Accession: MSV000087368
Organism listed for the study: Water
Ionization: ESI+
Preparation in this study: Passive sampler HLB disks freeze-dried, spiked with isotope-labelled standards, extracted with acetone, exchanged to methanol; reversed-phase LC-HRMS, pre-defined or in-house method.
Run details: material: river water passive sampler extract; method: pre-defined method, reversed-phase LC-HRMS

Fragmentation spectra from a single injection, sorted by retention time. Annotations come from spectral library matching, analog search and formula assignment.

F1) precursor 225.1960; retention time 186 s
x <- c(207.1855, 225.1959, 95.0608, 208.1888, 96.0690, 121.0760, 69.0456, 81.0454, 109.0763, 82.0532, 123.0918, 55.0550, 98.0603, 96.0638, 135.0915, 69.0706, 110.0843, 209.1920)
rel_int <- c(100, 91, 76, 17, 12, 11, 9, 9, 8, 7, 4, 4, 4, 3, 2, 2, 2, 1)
ion <- c("C13H23N2+ (H2O lost)", "precursor", "C5H7N2+", NA, NA, "C7H9N2+", "C3H5N2+", "C4H5N2+", "C6H9N2+", NA, NA, NA, NA, NA, NA, NA, NA, NA)
What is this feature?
Likely formula C13H24N2O ([M+H]+, ion C13H25N2O+).
Chance of each structure for C13H24N2O [M+H]+: 1-(1H-imidazol-2-yl)decan-1-ol, CCCCCCCCCC(O)c1ncc[nH]1 31%; something else 69%

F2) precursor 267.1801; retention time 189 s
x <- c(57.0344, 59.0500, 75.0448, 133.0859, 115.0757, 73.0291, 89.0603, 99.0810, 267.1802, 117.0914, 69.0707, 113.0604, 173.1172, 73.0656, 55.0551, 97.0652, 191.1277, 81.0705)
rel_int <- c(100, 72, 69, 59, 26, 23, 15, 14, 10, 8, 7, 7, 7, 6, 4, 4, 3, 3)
ion <- c("C3H5O+", "C3H7O+", "C3H7O2+", "C6H13O3+", "C6H11O2+", "C3H5O2+", "C4H9O2+", "C6H11O+", "precursor", "C6H13O2+", "C5H9+", "C6H9O2+", "C9H17O3+ (C3H10O3 lost)", "C4H9O+", NA, NA, NA, NA)
Which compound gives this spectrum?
Likely formula C12H26O6 ([M+H]+, ion C12H27O6+).
Chance of each structure for C12H26O6 [M+H]+: 1-[2,3-bis(2-hydroxypropoxy)propoxy]propan-2-ol, CC(O)COCC(COCC(C)O)OCC(C)O 9%; 3-[2,3-bis(3-hydroxypropoxy)propoxy]propan-1-ol, OCCCOCC(COCCCO)OCCCO 6%; something else 85%

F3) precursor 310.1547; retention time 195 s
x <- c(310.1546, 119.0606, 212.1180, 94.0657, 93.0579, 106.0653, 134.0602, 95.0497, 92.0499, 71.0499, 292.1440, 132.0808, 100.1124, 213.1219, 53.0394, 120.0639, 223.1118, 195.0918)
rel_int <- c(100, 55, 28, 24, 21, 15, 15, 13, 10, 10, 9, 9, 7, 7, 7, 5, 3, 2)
ion <- c("precursor", "C7H7N2+", "C13H14N3+ (C5H6O2 lost)", "C6H8N+", "C6H7N+•", "C7H8N+", "C8H8NO+", "C6H7O+", "C6H6N+", "C4H7O+", NA, "C9H10N+", "C6H14N+", NA, "C4H5+", NA, "C16H15O+ (C2H5N3O lost)", "C13H11N2+")
What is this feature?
Likely formula C18H19N3O2 ([M+H]+, ion C18H20N3O2+).

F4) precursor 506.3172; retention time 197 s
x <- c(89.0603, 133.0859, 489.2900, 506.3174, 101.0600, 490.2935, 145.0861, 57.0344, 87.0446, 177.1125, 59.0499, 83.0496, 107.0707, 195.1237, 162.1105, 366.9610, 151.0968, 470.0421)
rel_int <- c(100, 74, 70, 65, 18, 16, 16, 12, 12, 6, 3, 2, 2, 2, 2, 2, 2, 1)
ion <- c("C4H9O2+", "C6H13O3+", NA, "precursor", "C5H9O2+", NA, "C7H13O3+", "C3H5O+", "C4H7O2+", "C8H17O4+", NA, NA, NA, NA, NA, NA, NA, NA)
Annotation?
Likely formula C21H44O12 ([M+NH4]+, ion C21H48NO12+).
Chance of each structure for C21H44O12 [M+NH4]+: OCCOCCOCCOCCOCCOCC(O)COCCOCCOCCOCCO (in silico) 6%; OCCOCCOCCOCCOCCOCCOCC(O)COCCOCCOCCO (in silico) 6%; something else 88%

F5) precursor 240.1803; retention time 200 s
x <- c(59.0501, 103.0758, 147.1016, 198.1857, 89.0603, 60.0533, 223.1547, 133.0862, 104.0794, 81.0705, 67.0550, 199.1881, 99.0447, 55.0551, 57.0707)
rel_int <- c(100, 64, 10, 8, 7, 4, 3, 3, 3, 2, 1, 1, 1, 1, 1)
ion <- c("C3H7O+", "C5H11O2+", "C7H15O3+ (C3H11NO2 lost)", NA, "C4H9O2+", NA, NA, NA, NA, NA, NA, NA, NA, NA, NA)
Annotation?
C10H22O5, seen as [M+NH4]+; assigned to Tetraglyme, COCCOCCOCCOCCOC. Likely class: Organooxygen compounds.
Chance of each structure for C10H22O5 [M+NH4]+: Tetraglyme, COCCOCCOCCOCCOC 98%; something else 2%

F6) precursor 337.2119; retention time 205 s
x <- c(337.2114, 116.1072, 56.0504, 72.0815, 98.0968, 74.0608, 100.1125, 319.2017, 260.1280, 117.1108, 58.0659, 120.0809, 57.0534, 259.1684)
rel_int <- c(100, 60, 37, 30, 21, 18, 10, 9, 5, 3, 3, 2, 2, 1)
ion <- c("precursor", "C6H14NO+", "C3H6N+", "C4H10N+", "C6H12N+", "C3H8NO+", NA, "C18H27N2O3+ (H2O lost)", "C15H18NO3+ (C3H11NO lost)", NA, "C3H8N+", "C8H10N+", NA, NA)
Best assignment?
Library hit: Acebutolol; C18H28N2O4; [M+H]+; CCCC(=O)Nc1ccc(OCC(O)CNC(C)C)c(C(C)=O)c1. Compound class: Organooxygen compounds.

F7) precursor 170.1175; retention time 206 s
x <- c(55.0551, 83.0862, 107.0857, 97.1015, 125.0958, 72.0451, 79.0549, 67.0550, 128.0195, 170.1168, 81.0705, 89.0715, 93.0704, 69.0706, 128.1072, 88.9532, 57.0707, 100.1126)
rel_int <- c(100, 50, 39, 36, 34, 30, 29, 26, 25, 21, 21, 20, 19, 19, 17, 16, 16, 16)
ion <- c("C4H7+", "C6H11+ (C3H5NO2 lost)", "C8H11+ (CH5NO2 lost)", "C7H13+ (C2H3NO2 lost)", "C8H13O+ (CH3NO lost)", "C3H6NO+ (C6H10O lost)", "C6H7+ (C3H9NO2 lost)", "C5H7+", NA, "precursor", "C6H9+ (C3H7NO2 lost)", NA, "C7H9+ (C2H7NO2 lost)", "C5H9+", "C7H14NO+ (C2H2O lost)", NA, "C4H9+", "C6H14N+ (C3H2O2 lost)")
What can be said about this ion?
Ion formula C9H16NO2+; adduct and structure open.
Chance of each structure: 9-amino-9-oxononanoic acid, NC(=O)CCCCCCCC(=O)O as [M+H-H2O]+ 7%; azecane-2,10-dione, O=C1CCCCCCCC(=O)N1 as [M+H]+ 6%; something else 87%

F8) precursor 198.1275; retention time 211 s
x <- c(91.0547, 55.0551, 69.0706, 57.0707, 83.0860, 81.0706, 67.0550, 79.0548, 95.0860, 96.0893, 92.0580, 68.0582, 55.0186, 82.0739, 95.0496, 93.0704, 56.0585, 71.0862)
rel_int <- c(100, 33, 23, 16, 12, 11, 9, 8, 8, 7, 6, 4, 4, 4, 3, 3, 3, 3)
ion <- c("C7H7+", "C4H7+", "C5H9+", "C4H9+", "C6H11+", "C6H9+", "C5H7+", "C6H7+", "C7H11+", NA, NA, NA, NA, NA, NA, NA, NA, NA)
What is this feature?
Ion formula C14H16N+; adduct and structure open.

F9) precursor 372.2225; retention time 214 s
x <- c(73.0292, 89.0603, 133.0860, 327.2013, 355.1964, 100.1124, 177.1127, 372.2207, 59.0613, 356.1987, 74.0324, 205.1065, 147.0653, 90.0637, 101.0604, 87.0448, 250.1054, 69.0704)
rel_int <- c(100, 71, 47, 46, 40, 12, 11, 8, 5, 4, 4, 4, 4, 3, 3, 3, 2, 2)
ion <- c("C3H5O2+", "C4H9O2+", "C6H13O3+", "C14H31O8+ (CH3NO lost)", "C15H31O9+ (NH3 lost)", NA, "C8H17O4+", "precursor", NA, NA, NA, NA, NA, NA, NA, NA, NA, NA)
Best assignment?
Likely formula C15H30O9 ([M+NH4]+, ion C15H34NO9+). Likely class: Carboxylic acids and derivatives.
Chance of each structure for C15H30O9 [M+NH4]+: O=COCCOCCOCCOCCOCCOCCOCCO (in silico) 22%; O=C(O)CCOCCOCCOCCOCCOCCOCCO 5%; something else 73%

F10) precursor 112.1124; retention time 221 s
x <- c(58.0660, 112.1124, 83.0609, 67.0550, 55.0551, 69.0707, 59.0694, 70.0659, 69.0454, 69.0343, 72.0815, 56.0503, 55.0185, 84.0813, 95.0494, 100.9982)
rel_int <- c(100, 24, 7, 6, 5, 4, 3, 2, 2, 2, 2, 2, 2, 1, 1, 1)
ion <- c("C3H8N+ (C4H6 lost)", "precursor", NA, "C5H7+ (C2H7N lost)", "C4H7+ (C3H7N lost)", "C5H9+ (C2H5N lost)", NA, NA, NA, NA, NA, NA, NA, NA, NA, NA)
Best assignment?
Ion formula C7H14N+; adduct and structure open.
Chance of each structure for C7H14N [M]+: 1,1-dimethyl-3,6-dihydro-2H-pyridin-1-ium, C[N+]1(C)CC=CCC1 41%; C=CC1CC[N+]1(C)C (in silico) 3%; something else 56%

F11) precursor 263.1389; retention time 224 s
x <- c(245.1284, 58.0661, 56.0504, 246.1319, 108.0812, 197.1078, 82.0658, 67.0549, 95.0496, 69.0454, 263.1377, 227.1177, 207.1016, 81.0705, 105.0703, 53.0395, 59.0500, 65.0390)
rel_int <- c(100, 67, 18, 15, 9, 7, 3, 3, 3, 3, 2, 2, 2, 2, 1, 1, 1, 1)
ion <- c("C14H17N2O2+ (H2O lost)", "C3H8N+", "C3H6N+", NA, "C7H10N+", "C13H13N2+ (CH6O3 lost)", NA, NA, NA, NA, "precursor", NA, NA, NA, NA, NA, NA, NA)
Identity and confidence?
Ion formula C14H19N2O3+; adduct and structure open.

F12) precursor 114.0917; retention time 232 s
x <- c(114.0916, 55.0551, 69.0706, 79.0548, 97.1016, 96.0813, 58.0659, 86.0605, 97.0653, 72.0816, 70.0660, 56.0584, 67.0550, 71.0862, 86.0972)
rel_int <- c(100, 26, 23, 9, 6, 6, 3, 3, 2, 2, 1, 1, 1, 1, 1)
ion <- c("precursor", "C4H7+ (C2H5NO lost)", "C5H9+ (CH3NO lost)", "C6H7+ (H2O + NH3 lost)", NA, "C6H10N+ (H2O lost)", "C3H8N+ (C3H4O lost)", "C4H8NO+ (C2H4 lost)", "C6H9O+ (NH3 lost)", "C4H10N+ (C2H2O lost)", "C4H8N+ (C2H4O lost)", NA, NA, NA, NA)
Which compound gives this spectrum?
Ion formula C6H12NO+; adduct and structure open.

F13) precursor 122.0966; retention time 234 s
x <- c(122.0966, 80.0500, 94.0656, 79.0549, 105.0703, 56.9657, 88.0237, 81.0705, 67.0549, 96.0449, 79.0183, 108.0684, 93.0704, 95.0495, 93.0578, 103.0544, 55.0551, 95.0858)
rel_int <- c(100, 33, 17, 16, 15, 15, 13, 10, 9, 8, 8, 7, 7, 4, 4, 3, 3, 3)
ion <- c("precursor", "C5H6N+ (C3H6 lost)", "C6H8N+ (C2H4 lost)", "C6H7+ (C2H5N lost)", "C8H9+ (NH3 lost)", NA, NA, "C6H9+ (C2H3N lost)", "C5H7+ (C3H5N lost)", NA, NA, NA, "C7H9+ (CH3N lost)", NA, "C6H7N+•", NA, "C4H7+ (C4H5N lost)", "C7H11+ (HCN lost)")
Which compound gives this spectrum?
Ion formula C8H12N+; adduct and structure open.

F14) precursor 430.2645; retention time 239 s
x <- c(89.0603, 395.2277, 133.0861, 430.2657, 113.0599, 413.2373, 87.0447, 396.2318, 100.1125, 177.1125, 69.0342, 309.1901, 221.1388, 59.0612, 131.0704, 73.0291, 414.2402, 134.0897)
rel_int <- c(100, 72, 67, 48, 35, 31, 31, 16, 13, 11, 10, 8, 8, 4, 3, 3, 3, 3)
ion <- c("C4H9O2+", "C18H35O9+ (H2O + NH3 lost)", "C6H13O3+", "precursor", "C6H9O2+", NA, "C4H7O2+", NA, NA, "C8H17O4+", "C4H5O+", NA, "C10H21O5+", NA, NA, NA, NA, NA)
Which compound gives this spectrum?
Likely formula C18H36O10 ([M+NH4]+, ion C18H40NO10+).
Chance of each structure for C18H36O10 [M+NH4]+: O=C(O)CCCOCCOCCOCCOCCOCCOCCOCCO (in silico) 8%; COC(=O)CCOCCOCCOCCOCCOCCOCCOCCO 8%; O=CCOCCOCCOCCOCCOCCOCCOCCOCCO (in silico) 4%; something else 80%

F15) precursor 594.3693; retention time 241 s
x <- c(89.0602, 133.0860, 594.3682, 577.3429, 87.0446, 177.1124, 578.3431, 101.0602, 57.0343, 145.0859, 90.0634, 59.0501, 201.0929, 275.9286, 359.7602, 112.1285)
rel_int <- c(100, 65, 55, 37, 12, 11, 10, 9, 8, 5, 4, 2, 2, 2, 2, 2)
ion <- c("C4H9O2+", "C6H13O3+", "precursor", "C25H53O14+ (NH3 lost)", "C4H7O2+", "C8H17O4+", NA, NA, NA, NA, NA, NA, NA, NA, NA, NA)
Which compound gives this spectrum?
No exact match. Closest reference: dodecaethylene glycol, OCCOCCOCCOCCOCCOCCOCCOCCOCCOCCOCCOCCO ([M+NH4]+ 564.3590), shifted by +30.0106 (+CH2O). Likely C25H52O14, observed as [M+NH4]+. The scaffold is a hypothesis.

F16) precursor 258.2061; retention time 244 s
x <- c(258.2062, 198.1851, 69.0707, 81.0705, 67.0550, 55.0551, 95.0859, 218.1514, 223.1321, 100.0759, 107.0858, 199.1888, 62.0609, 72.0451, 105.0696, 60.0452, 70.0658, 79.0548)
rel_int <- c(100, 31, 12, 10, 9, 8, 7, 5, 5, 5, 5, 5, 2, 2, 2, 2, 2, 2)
ion <- c("precursor", "C12H24NO+ (C2H4O2 lost)", "C5H9+", "C6H9+", "C5H7+", "C4H7+", "C7H11+", NA, NA, "C5H10NO+", "C8H11+", NA, "C2H8NO+", "C3H6NO+", "C8H9+", "C2H6NO+", "C4H8N+", "C6H7+")
What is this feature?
Ion formula C14H28NO3+; adduct and structure open.

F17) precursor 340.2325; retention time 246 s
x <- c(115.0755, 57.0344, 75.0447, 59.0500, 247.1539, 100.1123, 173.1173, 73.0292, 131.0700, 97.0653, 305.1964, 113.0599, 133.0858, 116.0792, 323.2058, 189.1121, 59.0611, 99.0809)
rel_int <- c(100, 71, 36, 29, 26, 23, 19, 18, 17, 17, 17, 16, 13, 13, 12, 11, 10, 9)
ion <- c("C6H11O2+", "C3H5O+", "C3H7O2+", "C3H7O+", "C12H23O5+ (C3H11NO2 lost)", NA, "C9H17O3+", "C3H5O2+", "C6H11O3+", "C6H9O+", "C15H29O6+ (H2O + NH3 lost)", "C6H9O2+", "C6H13O3+", NA, NA, NA, NA, "C6H11O+")
Best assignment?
Ion formula C15H34NO7+; adduct and structure open.

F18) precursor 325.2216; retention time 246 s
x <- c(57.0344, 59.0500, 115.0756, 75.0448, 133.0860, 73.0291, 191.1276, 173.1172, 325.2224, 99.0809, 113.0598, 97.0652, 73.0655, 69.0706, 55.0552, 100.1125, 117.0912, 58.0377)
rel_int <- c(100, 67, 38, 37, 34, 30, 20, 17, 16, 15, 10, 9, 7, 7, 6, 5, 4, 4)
ion <- c("C3H5O+", "C3H7O+", "C6H11O2+", "C3H7O2+", "C6H13O3+", "C3H5O2+", "C9H19O4+", "C9H17O3+", "precursor", "C6H11O+", "C6H9O2+", "C6H9O+", "C4H9O+", "C5H9+", "C4H7+", NA, "C6H13O2+", NA)
What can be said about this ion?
Likely formula C15H32O7 ([M+H]+, ion C15H33O7+).
Chance of each structure for C15H32O7 [M+H]+: CC(O)COCC(COCC(C)OCC(C)O)OCC(C)O 12%; CC(O)COC(C)COCC(O)COC(C)COC(C)CO 5%; something else 83%

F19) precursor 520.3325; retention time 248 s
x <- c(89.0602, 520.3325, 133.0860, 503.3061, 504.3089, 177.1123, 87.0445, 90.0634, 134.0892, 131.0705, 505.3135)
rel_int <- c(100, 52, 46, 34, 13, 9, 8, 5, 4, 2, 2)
ion <- c("C4H9O2+", "precursor", "C6H13O3+", "C22H47O12+ (NH3 lost)", NA, "C8H17O4+", "C4H7O2+", NA, NA, "C6H11O3+", NA)
Best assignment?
C22H46O12, seen as [M+NH4]+. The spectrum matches undecaethylene glycol, OCCOCCOCCOCCOCCOCCOCCOCCOCCOCCOCCO (MSI level 2). Compound class: Organooxygen compounds.

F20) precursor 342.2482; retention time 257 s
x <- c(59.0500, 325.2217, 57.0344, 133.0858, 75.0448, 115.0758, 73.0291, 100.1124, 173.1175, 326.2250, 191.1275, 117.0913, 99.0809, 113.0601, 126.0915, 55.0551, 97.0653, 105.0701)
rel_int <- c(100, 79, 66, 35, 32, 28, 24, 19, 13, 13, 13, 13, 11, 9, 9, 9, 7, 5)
ion <- c("C3H7O+", NA, "C3H5O+", "C6H13O3+", "C3H7O2+", "C6H11O2+", "C3H5O2+", NA, "C9H17O3+", NA, NA, "C6H13O2+", "C6H11O+", "C6H9O2+", NA, "C4H7+", "C6H9O+", "C8H9+")
Which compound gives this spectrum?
Likely formula C15H32O7 ([M+NH4]+, ion C15H36NO7+).
Chance of each structure for C15H32O7 [M+NH4]+: CC(O)COCC(COCC(C)OCC(C)O)OCC(C)O 10%; something else 90%

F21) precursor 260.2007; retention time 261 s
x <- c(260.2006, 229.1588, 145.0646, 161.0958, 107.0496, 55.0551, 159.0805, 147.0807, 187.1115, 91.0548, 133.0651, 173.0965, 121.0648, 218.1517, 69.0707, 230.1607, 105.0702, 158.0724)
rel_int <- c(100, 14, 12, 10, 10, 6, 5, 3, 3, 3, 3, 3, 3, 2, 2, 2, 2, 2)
ion <- c("precursor", "C16H21O+ (CH5N lost)", "C10H9O+", "C11H13O+ (C6H13N lost)", "C7H7O+", "C4H7+", "C11H11O+", "C10H11O+", "C13H15O+ (C4H11N lost)", "C7H7+", "C9H9O+", "C12H13O+ (C5H13N lost)", "C8H9O+", NA, "C5H9+", NA, "C8H9+", "C11H10O+•")
Identity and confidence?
Likely formula C17H25NO ([M+H]+, ion C17H26NO+).

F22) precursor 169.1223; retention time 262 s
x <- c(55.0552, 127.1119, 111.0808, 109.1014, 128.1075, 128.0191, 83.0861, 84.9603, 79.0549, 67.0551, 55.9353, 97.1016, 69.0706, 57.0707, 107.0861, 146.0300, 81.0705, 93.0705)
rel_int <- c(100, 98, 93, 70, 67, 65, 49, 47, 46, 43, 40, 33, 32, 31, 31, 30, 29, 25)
ion <- c("C4H7+", "C8H15O+ (C2H2O lost)", "C7H11O+ (C3H6O lost)", "C8H13+ (C2H4O2 lost)", NA, NA, "C6H11+ (C4H6O2 lost)", NA, "C6H7+ (C4H10O2 lost)", "C5H7+", NA, "C7H13+ (C3H4O2 lost)", "C5H9+", "C4H9+", "C8H11+ (C2H6O2 lost)", NA, "C6H9+ (C4H8O2 lost)", "C7H9+ (C3H8O2 lost)")
Best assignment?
Ion formula C10H17O2+; adduct and structure open.

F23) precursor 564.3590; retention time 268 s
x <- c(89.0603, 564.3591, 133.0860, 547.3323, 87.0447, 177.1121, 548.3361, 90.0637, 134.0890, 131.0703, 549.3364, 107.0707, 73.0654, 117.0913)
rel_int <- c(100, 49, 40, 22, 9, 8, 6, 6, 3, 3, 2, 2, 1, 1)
ion <- c("C4H9O2+", "precursor", "C6H13O3+", "C24H51O13+ (NH3 lost)", "C4H7O2+", "C8H17O4+", NA, NA, NA, "C6H11O3+", NA, NA, "C4H9O+", "C6H13O2+")
Which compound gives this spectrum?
[M+NH4]+, C24H50O13, OCCOCCOCCOCCOCCOCCOCCOCCOCCOCCOCCOCCO, dodecaethylene glycol [level 2]. (Organic oxygen compounds / Organooxygen compounds)

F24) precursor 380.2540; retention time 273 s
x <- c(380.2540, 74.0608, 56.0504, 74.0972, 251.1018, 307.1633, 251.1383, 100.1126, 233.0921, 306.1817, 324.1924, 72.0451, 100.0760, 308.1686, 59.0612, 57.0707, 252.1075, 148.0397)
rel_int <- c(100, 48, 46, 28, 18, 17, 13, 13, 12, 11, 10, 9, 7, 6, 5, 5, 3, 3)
ion <- c("precursor", "C3H8NO+", "C3H6N+", "C4H12N+", NA, NA, NA, "C6H14N+", NA, "C16H24N3O3+ (C4H10O lost)", "C16H26N3O4+ (C4H8 lost)", "C3H6NO+", "C5H10NO+", NA, "C2H7N2+", "C4H9+", NA, "C8H6NO2+")
Which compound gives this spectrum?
C20H33N3O4, seen as [M+H]+; assigned to Celiprolol, CCN(CC)C(=O)Nc1ccc(OCC(O)CNC(C)(C)C)c(C(C)=O)c1. Likely class: Organooxygen compounds.
Chance of each structure for C20H33N3O4 [M+H]+: Celiprolol, CCN(CC)C(=O)Nc1ccc(OCC(O)CNC(C)(C)C)c(C(C)=O)c1 92%; something else 8%

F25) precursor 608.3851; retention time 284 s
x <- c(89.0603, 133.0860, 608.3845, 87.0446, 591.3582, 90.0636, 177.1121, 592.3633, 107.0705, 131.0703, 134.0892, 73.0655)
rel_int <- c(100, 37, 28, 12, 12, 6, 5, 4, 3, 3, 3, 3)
ion <- c("C4H9O2+", "C6H13O3+", "precursor", "C4H7O2+", NA, NA, "C8H17O4+", NA, NA, NA, NA, "C4H9O+")
Best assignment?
Tentative: HO-PEG13-OH (C26H54O14, [M+NH4]+), OCCOCCOCCOCCOCCOCCOCCOCCOCCOCCOCCOCCOCCO, or a close isomer.

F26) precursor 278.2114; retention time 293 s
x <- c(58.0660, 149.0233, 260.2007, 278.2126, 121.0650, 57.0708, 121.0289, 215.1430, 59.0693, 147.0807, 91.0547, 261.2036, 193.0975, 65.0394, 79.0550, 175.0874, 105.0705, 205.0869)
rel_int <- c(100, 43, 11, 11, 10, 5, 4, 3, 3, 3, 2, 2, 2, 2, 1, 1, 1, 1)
ion <- c("C3H8N+ dimethyliminium", NA, "C17H26NO+ (H2O lost)", "precursor", "C8H9O+", "C4H9+", NA, NA, NA, NA, NA, NA, NA, NA, NA, NA, NA, NA)
What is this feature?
C17H27NO2, seen as [M+H]+; assigned to Venlafaxine, COc1ccc(C(CN(C)C)C2(O)CCCCC2)cc1. Likely class: Phenol ethers.
Chance of each structure for C17H27NO2 [M+H]+: Venlafaxine, COc1ccc(C(CN(C)C)C2(O)CCCCC2)cc1 92%; something else 8%

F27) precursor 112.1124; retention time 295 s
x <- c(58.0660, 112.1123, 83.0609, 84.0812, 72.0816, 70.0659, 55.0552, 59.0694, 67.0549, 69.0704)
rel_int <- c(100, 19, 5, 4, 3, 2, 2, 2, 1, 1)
ion <- c("C3H8N+ (C4H6 lost)", "precursor", NA, NA, NA, NA, NA, NA, NA, NA)
Annotation?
Ion formula C7H14N+; adduct and structure open.
Chance of each structure for C7H14N [M]+: 1,1-dimethyl-3,6-dihydro-2H-pyridin-1-ium, C[N+]1(C)CC=CCC1 41%; C=CC1CC[N+]1(C)C (in silico) 3%; something else 56%

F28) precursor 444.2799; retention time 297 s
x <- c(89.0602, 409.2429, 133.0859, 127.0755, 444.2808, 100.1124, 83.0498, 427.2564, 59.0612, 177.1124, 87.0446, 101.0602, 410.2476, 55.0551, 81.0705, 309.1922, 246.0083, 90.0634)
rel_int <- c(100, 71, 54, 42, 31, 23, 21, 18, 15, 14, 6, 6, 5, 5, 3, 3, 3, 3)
ion <- c("C4H9O2+", NA, "C6H13O3+", "C7H11O2+", "precursor", NA, "C5H7O+", NA, NA, "C8H17O4+", "C4H7O2+", "C5H9O2+", NA, "C4H7+", NA, NA, NA, NA)
Best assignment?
Ion formula C19H42NO10+; adduct and structure open.

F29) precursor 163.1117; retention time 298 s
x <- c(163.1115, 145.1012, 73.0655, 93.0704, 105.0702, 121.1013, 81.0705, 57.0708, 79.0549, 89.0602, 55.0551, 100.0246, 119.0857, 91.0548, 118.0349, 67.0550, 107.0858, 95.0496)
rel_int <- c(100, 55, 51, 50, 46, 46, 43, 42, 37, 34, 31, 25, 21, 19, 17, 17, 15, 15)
ion <- c("precursor", "C11H13+ (H2O lost)", "C4H9O+ (C7H6 lost)", "C7H9+ (C4H6O lost)", "C8H9+ (C3H6O lost)", "C9H13+ (C2H2O lost)", "C6H9+ (C5H6O lost)", "C4H9+", "C6H7+ (C5H8O lost)", NA, "C4H7+", NA, "C9H11+ (C2H4O lost)", "C7H7+ (C4H8O lost)", NA, "C5H7+ (C6H8O lost)", "C8H11+ (C3H4O lost)", "C6H7O+ (C5H8 lost)")
Best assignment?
Ion formula C11H15O+; adduct and structure open.
